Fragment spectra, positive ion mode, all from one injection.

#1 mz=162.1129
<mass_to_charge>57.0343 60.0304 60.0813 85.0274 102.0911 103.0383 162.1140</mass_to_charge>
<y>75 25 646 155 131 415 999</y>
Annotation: The ion is C7H16NO3+. Class: Organonitrogen compounds. RT = 78 s.
Peak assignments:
  m/z 57.0343 C3H5O+
  m/z 60.0813 C3H10N+
  m/z 85.0274 C4H5O2+
  m/z 102.0911 C5H12NO+
  m/z 103.0383 C4H7O3+
  m/z 162.1140 precursor

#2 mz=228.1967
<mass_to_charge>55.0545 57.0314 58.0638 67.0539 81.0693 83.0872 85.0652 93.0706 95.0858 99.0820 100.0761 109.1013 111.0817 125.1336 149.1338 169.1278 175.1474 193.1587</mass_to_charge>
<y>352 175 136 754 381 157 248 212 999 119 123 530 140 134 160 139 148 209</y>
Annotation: The ion is C13H26NO2+. RT = 796 s.
Peak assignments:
  m/z 55.0545 C4H7+
  m/z 67.0539 C5H7+
  m/z 81.0693 C6H9+
  m/z 85.0652 C5H9O+
  m/z 93.0706 C7H9+
  m/z 95.0858 C7H11+
  m/z 100.0761 C5H10NO+
  m/z 109.1013 C8H13+
  m/z 125.1336 C9H17+
  m/z 175.1474 C13H19+
  m/z 193.1587 C13H21O+

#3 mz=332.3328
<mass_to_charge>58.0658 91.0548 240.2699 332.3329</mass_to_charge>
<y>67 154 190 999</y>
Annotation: Benzyl-dimethyl-tetradecylammonium, CCCCCCCCCCCCCC[N+](C)(C)Cc1ccccc1 or a close isomer (C23H42N, [M]+). Class: Benzene and substituted derivatives. RT = 921 s.
Candidates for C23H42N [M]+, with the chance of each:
  97% Benzyl-dimethyl-tetradecylammonium, CCCCCCCCCCCCCC[N+](C)(C)Cc1ccccc1
  3% other
Peak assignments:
  m/z 58.0658 C3H8N+
  m/z 91.0548 C7H7+
  m/z 240.2699 C16H34N+
  m/z 332.3329 precursor

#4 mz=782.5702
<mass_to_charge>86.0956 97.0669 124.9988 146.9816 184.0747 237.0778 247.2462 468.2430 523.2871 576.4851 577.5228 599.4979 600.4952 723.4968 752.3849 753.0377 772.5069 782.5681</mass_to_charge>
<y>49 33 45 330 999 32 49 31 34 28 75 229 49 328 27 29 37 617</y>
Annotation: The ion is C42H82NNaO8P+. RT = 931 s.
Peak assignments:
  m/z 86.0956 C5H12N+
  m/z 146.9816 C2H5NaO4P+
  m/z 600.4952 C36H67NNaO4+
  m/z 723.4968 C39H73NaO8P+
  m/z 782.5681 precursor

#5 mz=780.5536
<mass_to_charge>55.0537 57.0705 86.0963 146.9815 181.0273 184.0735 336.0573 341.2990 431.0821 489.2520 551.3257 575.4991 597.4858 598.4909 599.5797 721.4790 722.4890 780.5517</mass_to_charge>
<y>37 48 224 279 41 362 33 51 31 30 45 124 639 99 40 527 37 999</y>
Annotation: Likely formula C42H80NO8P ([M+Na]+, ion C42H80NNaO8P+). Class: Glycerophospholipids. RT = 953 s.
Peak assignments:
  m/z 55.0537 C4H7+
  m/z 57.0705 C4H9+
  m/z 86.0963 C5H12N+
  m/z 146.9815 C2H5NaO4P+
  m/z 599.5797 C41H75O2+
  m/z 721.4790 C39H71NaO8P+
  m/z 780.5517 precursor

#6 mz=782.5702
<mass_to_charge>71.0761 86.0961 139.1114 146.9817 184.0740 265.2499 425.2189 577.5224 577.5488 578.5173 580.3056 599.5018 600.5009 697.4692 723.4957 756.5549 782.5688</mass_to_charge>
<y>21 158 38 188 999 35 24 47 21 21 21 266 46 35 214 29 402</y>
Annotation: The ion is C42H82NNaO8P+. Class: Glycerophospholipids. RT = 962 s.
Peak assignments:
  m/z 86.0961 C5H12N+
  m/z 146.9817 C2H5NaO4P+
  m/z 723.4957 C39H73NaO8P+
  m/z 782.5688 precursor

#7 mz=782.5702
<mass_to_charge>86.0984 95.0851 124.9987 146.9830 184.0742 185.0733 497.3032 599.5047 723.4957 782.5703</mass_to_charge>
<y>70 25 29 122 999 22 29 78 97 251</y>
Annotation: The ion is C42H82NNaO8P+. Class: Glycerophospholipids. RT = 993 s.
Peak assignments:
  m/z 723.4957 C39H73NaO8P+
  m/z 782.5703 precursor

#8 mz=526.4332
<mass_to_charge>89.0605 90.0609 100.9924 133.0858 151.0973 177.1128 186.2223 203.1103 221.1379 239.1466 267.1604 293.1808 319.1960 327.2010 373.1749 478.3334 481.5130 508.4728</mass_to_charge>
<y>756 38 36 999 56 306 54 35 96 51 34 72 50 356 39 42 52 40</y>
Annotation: Likely formula C27H56O8 ([M+NH4]+, ion C27H60NO8+). Class: Organooxygen compounds. RT = 1061 s.
Candidates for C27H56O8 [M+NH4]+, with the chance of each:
  19% CCCCCCCCCCCCCOCCOCCOCCOCCOCCOCCOCCO
  10% CCCCCCCCCCCC(C)OCCOCCOCCOCCOCCOCCOCCO (in silico)
  71% other
Peak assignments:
  m/z 151.0973 C6H15O4+
  m/z 186.2223 C12H28N+
  m/z 327.2010 C14H31O8+

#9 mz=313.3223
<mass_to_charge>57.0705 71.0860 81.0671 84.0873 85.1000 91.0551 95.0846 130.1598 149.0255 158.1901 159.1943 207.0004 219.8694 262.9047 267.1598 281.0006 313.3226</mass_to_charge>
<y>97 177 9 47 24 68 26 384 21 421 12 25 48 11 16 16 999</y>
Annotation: Likely formula C19H40N2O ([M+H]+, ion C19H41N2O+). Class: Organic carbonic acids and derivatives. RT = 1074 s.
Candidates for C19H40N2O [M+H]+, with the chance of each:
  51% 1-decyl-3-octylurea, CCCCCCCCCCNC(=O)NCCCCCCCC
  49% other
Peak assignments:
  m/z 57.0705 C4H9+
  m/z 71.0860 C5H11+
  m/z 85.1000 C6H13+
  m/z 91.0551 C7H7+
  m/z 95.0846 C7H11+
  m/z 130.1598 C8H20N+
  m/z 158.1901 C10H24N+
  m/z 313.3226 precursor

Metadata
Species: Mus musculus
Acquired on: 6545 Q-TOF LC/MS
Study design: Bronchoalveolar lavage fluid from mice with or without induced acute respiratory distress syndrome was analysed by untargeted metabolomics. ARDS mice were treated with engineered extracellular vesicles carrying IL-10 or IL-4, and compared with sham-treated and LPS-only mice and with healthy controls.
Health: ARDS (acute respiratory distress syndrome)
Material: bronchoalveolar lavage fluid
Extract: chloroform-methanol-water (1:3:1)
Treatment: sham
Latitude and longitude as deposited: 40.00 N, 83.02 W
Data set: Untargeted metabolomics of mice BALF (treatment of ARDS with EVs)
